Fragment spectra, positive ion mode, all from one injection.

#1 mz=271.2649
55.0555:9
56.9270:2
57.0710:59 [C4H9+]
67.0553:2
69.0709:24 [C5H9+]
71.0503:2
71.0865:29 [C5H11+]
73.0658:8 [C4H9O+]
73.9758:2
81.0709:12 [C6H9+]
81.9788:2
83.0865:22 [C6H11+]
85.1019:18 [C6H13+]
89.0603:3
93.0706:3 [C7H9+]
95.0864:12 [C7H11+]
97.0657:4 [C6H9O+]
97.1023:13 [C7H13+]
100.0406:3
101.0606:2
103.0759:35 [C5H11O2+]
109.1021:3 [C8H13+]
111.1184:2
117.0914:21 [C6H13O2+]
121.1024:5 [C9H13+]
125.0969:4 [C8H13O+]
130.9119:2
131.1073:4 [C7H15O2+]
135.1173:5 [C10H15+]
164.8125:2
271.2630:100 [precursor]
Interpretation: Ion C17H35O2+, likely [M+H]+ of C17H34O2; structure open. Class: Fatty Acyls. (p = 0.98). Retention time: 62.7 min.
Candidates for C17H34O2 [M+H]+, with the chance of each: Methyl hexadecanoate, CCCCCCCCCCCCCCCC(=O)OC: 38% | none of these: 62%

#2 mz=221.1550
55.0554:7
57.0347:4
57.0710:66 [C4H9+]
69.0706:16 [C5H9+]
81.0710:4 [C6H9+]
83.0502:4 [C5H7O+]
83.0863:23 [C6H11+]
91.0551:3
95.0865:8 [C7H11+]
105.0344:13 [C7H5O+]
105.0709:4
107.0858:21 [C8H11+]
109.0658:11 [C7H9O+]
109.1018:32 [C8H13+]
111.0809:71 [C7H11O+]
119.0866:12 [C9H11+]
121.0650:40 [C8H9O+]
121.1020:13 [C9H13+]
123.0814:13 [C8H11O+ (C6H10O lost)]
123.1176:8 [C9H15+ (C5H6O2 lost)]
133.1015:17 [C10H13+ (C4H8O2 lost)]
134.1098:4
135.0812:9 [C9H11O+ (C5H10O lost)]
135.1175:12 [C10H15+ (C4H6O2 lost)]
137.0607:4
137.0962:54 [C9H13O+ (C5H8O lost)]
151.0758:7 [C9H11O2+ (C5H10 lost)]
151.1124:12 [C10H15O+ (C4H6O lost)]
153.0911:39 [C9H13O2+ (C5H8 lost)]
165.0911:51 [C10H13O2+ (C4H8 lost)]
175.1483:51 [C13H19+ (CH2O2 lost)]
179.1074:4 [C11H15O2+ (C3H6 lost)]
193.1589:100 [C13H21O+ (CO lost)]
203.1441:16 [C14H19O+ (H2O lost)]
203.1803:5
221.1535:60 [precursor]
Interpretation: Composition C14H21O2+; not identified further. (p = 1.00). Retention time: 62.7 min.

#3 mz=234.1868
53.9681:1
81.0710:2 [C6H9+]
88.0223:2
94.9225:1
189.1636:28 [C14H21+ (CH3NO lost)]
201.9272:7
210.9341:3
213.1348:17
216.1751:4 [C15H22N+ (H2O lost)]
217.1594:4 [C15H21O+ (NH3 lost)]
234.1853:100 [precursor]
Interpretation: Composition C15H24NO+; not identified further. (p = 1.00). Retention time: 62.7 min.

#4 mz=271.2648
55.0555:13
57.0710:48 [C4H9+]
59.0504:3
69.0709:23 [C5H9+]
71.0865:30 [C5H11+]
73.0657:4 [C4H9O+]
74.9791:2
81.0711:6 [C6H9+]
83.0863:22 [C6H11+]
85.1020:18 [C6H13+]
89.0611:4
93.0710:4 [C7H9+]
95.0867:11 [C7H11+]
97.0660:3 [C6H9O+]
97.1020:18 [C7H13+]
100.0402:5
101.0610:2
103.0759:33 [C5H11O2+]
107.0863:4 [C8H11+]
109.1023:3 [C8H13+]
111.0810:9 [C7H11O+]
117.0922:16 [C6H13O2+]
121.1022:3 [C9H13+]
125.0970:3 [C8H13O+]
131.1078:5 [C7H15O2+]
135.1177:4 [C10H15+]
139.1127:4 [C9H15O+]
145.1236:3 [C8H17O2+]
271.2633:100 [precursor]
Interpretation: Ion C17H35O2+, likely [M+H]+ of C17H34O2; structure open. Class: Fatty Acyls. (p = 0.98). Retention time: 62.7 min.
Candidates for C17H34O2 [M+H]+, with the chance of each: Methyl hexadecanoate, CCCCCCCCCCCCCCCC(=O)OC: 38% | none of these: 62%

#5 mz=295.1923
55.0190:3
57.0710:33 [C4H9+]
83.0504:2
83.0864:12 [C6H11+]
85.0292:73 [C4H5O2+]
97.1028:2
101.0240:33 [C4H5O3+]
121.1018:10 [C9H13+]
121.9055:2
133.1017:5 [C10H13+]
137.0961:3
139.1119:27 [C9H15O+]
161.0968:4 [C11H13O+]
165.0550:6 [C9H9O3+]
167.1052:3
175.1121:23 [C12H15O+]
179.1065:3
193.1229:34 [C12H17O2+]
203.1071:10
221.1173:100 [C13H17O3+ (C4H10O lost)]
229.9250:2
239.1278:24 [C13H19O4+ (C4H8 lost)]
248.9010:3
249.1851:3
Interpretation: Ion C17H27O4+, likely [M+H]+ of C17H26O4; structure open. (p = 0.88). Retention time: 62.7 min.

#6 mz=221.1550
55.0553:5 [C4H7+]
57.0345:5 [C3H5O+]
57.0710:67 [C4H9+]
69.0708:13 [C5H9+]
81.0710:4 [C6H9+]
83.0864:23 [C6H11+]
93.0707:5 [C7H9+]
95.0862:3
105.0344:10 [C7H5O+]
107.0860:22 [C8H11+]
109.0656:11 [C7H9O+]
109.1017:32 [C8H13+]
111.0809:69 [C7H11O+]
119.0862:16 [C9H11+]
121.0651:34 [C8H9O+]
121.1017:15 [C9H13+]
123.0811:12 [C8H11O+ (C6H10O lost)]
123.1170:10 [C9H15+ (C5H6O2 lost)]
133.1013:18 [C10H13+ (C4H8O2 lost)]
134.1093:10
135.0805:5 [C9H11O+ (C5H10O lost)]
135.1173:15 [C10H15+ (C4H6O2 lost)]
137.0601:5 [C8H9O2+ (C6H12 lost)]
137.0962:62 [C9H13O+ (C5H8O lost)]
139.0759:3
151.1118:14 [C10H15O+ (C4H6O lost)]
153.0913:40 [C9H13O2+ (C5H8 lost)]
161.0957:3
161.1327:4 [C12H17+ (C2H4O2 lost)]
165.0913:47 [C10H13O2+ (C4H8 lost)]
175.1483:39 [C13H19+ (CH2O2 lost)]
179.1070:5 [C11H15O2+ (C3H6 lost)]
193.1590:100 [C13H21O+ (CO lost)]
203.1439:9 [C14H19O+ (H2O lost)]
203.1796:12
221.1541:54 [precursor]
Interpretation: Composition C14H21O2+; not identified further. (p = 1.00). Retention time: 62.7 min.

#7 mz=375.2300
93.9218:2
300.1969:4
302.1386:2
314.2109:15 [C20H28NO2+ (CH3NO2 lost)]
325.1906:21 [C20H25N2O2+ (CH6O2 lost)]
330.2067:8 [C20H28NO3+ (CH3NO lost)]
357.2183:17 [C21H29N2O3+ (H2O lost)]
358.2012:100 [C21H28NO4+ (NH3 lost)]
Interpretation: Ion C21H31N2O4+, likely [M+H]+ of C21H30N2O4; structure open. (p = 0.76). Retention time: 62.7 min.

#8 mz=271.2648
55.0553:10 [C4H7+]
57.0710:63 [C4H9+]
59.0503:3 [C3H7O+]
64.0049:2
69.0709:24 [C5H9+]
70.0437:2
71.0500:3 [C4H7O+]
71.0865:30 [C5H11+]
73.0656:9 [C4H9O+]
81.0708:5 [C6H9+]
83.0864:16 [C6H11+]
85.1020:19 [C6H13+]
88.9863:2
89.0604:3
93.0704:3 [C7H9+]
95.0864:5 [C7H11+]
97.0654:6 [C6H9O+]
97.1019:15 [C7H13+]
100.0401:3
103.0760:32 [C5H11O2+]
107.0860:3 [C8H11+]
111.1042:2
115.0521:2
117.0917:25 [C6H13O2+]
121.1020:4 [C9H13+]
125.0967:4 [C8H13O+]
131.1080:2
135.1165:4 [C10H15+]
153.1282:2
219.2108:3 [C16H27+ (CH8O2 lost)]
271.2632:100 [precursor]
Interpretation: Ion C17H35O2+, likely [M+H]+ of C17H34O2; structure open. Class: Fatty Acyls. (p = 0.98). Retention time: 62.7 min.
Candidates for C17H34O2 [M+H]+, with the chance of each: Methyl hexadecanoate, CCCCCCCCCCCCCCCC(=O)OC: 38% | none of these: 62%

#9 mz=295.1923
57.0710:27 [C4H9+]
83.0865:4
85.0293:73 [C4H5O2+]
97.9896:3
101.0239:30 [C4H5O3+]
105.0705:3
121.1021:6 [C9H13+]
139.1121:22 [C9H15O+]
150.9549:3
165.0554:5 [C9H9O3+]
175.1121:19 [C12H15O+]
179.1071:6 [C11H15O2+]
193.1225:27 [C12H17O2+]
200.9089:4
203.1079:15
210.9925:3
211.0117:4
221.1177:100 [C13H17O3+ (C4H10O lost)]
239.1281:17 [C13H19O4+ (C4H8 lost)]
295.1937:6 [precursor]
Interpretation: Ion C17H27O4+, likely [M+H]+ of C17H26O4; structure open. (p = 0.87). Retention time: 62.7 min.

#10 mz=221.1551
57.0346:5 [C3H5O+]
57.0710:71 [C4H9+]
69.0709:14 [C5H9+]
81.0708:6 [C6H9+]
83.0499:6 [C5H7O+]
83.0864:25 [C6H11+]
90.9772:5
95.0863:8 [C7H11+]
105.0341:6 [C7H5O+]
107.0862:19 [C8H11+]
109.0654:8 [C7H9O+]
109.1018:39 [C8H13+]
111.0810:85 [C7H11O+]
119.0860:21 [C9H11+]
121.0652:36 [C8H9O+]
121.1017:17 [C9H13+]
123.0809:5 [C8H11O+ (C6H10O lost)]
123.1176:6 [C9H15+ (C5H6O2 lost)]
133.1022:24 [C10H13+ (C4H8O2 lost)]
134.1092:6
135.1174:15 [C10H15+ (C4H6O2 lost)]
137.0600:4 [C8H9O2+ (C6H12 lost)]
137.0962:70 [C9H13O+ (C5H8O lost)]
147.1169:7 [C11H15+ (C3H6O2 lost)]
151.0755:6 [C9H11O2+ (C5H10 lost)]
151.1124:8 [C10H15O+ (C4H6O lost)]
153.0915:41 [C9H13O2+ (C5H8 lost)]
163.1110:8
165.0913:52 [C10H13O2+ (C4H8 lost)]
175.1481:55 [C13H19+ (CH2O2 lost)]
179.1068:6 [C11H15O2+ (C3H6 lost)]
179.1434:5 [C12H19O+ (C2H2O lost)]
193.1588:100 [C13H21O+ (CO lost)]
203.1434:18 [C14H19O+ (H2O lost)]
203.1800:17
221.1533:58 [precursor]
Interpretation: Composition C14H21O2+; not identified further. (p = 1.00). Retention time: 62.7 min.

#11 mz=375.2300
302.1383:3
314.2121:13 [C20H28NO2+ (CH3NO2 lost)]
325.1904:16 [C20H25N2O2+ (CH6O2 lost)]
330.2070:12 [C20H28NO3+ (CH3NO lost)]
357.2183:17 [C21H29N2O3+ (H2O lost)]
358.2012:100 [C21H28NO4+ (NH3 lost)]
Interpretation: Ion C21H31N2O4+, likely [M+H]+ of C21H30N2O4; structure open. (p = 0.76). Retention time: 62.7 min.

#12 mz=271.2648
55.0552:13 [C4H7+]
57.0710:49 [C4H9+]
59.0505:3
67.0550:3 [C5H7+]
69.0708:22 [C5H9+]
71.0867:29 [C5H11+]
73.0658:3 [C4H9O+]
81.0707:6 [C6H9+]
83.0864:16 [C6H11+]
85.1021:17 [C6H13+]
89.0603:4
95.0861:4 [C7H11+]
97.0656:4 [C6H9O+]
97.1022:16 [C7H13+]
100.9981:3
103.0760:32 [C5H11O2+]
109.1021:4 [C8H13+]
111.0807:3 [C7H11O+]
117.0916:24 [C6H13O2+]
121.1012:5 [C9H13+]
125.0964:4 [C8H13O+]
131.1071:5 [C7H15O2+]
135.1177:3 [C10H15+]
149.1330:3 [C11H17+]
271.2635:100 [precursor]
Interpretation: Ion C17H35O2+, likely [M+H]+ of C17H34O2; structure open. Class: Fatty Acyls. (p = 0.98). Retention time: 62.7 min.
Candidates for C17H34O2 [M+H]+, with the chance of each: Methyl hexadecanoate, CCCCCCCCCCCCCCCC(=O)OC: 38% | none of these: 62%

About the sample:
Sample origin: Streptomyces coelicolor
MS platform: Diones UltiMate 3000
Preparation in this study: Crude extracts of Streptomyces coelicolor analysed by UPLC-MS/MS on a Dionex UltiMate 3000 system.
Study: Streptomyces data August 2019
Tags: Streptomyces
Repository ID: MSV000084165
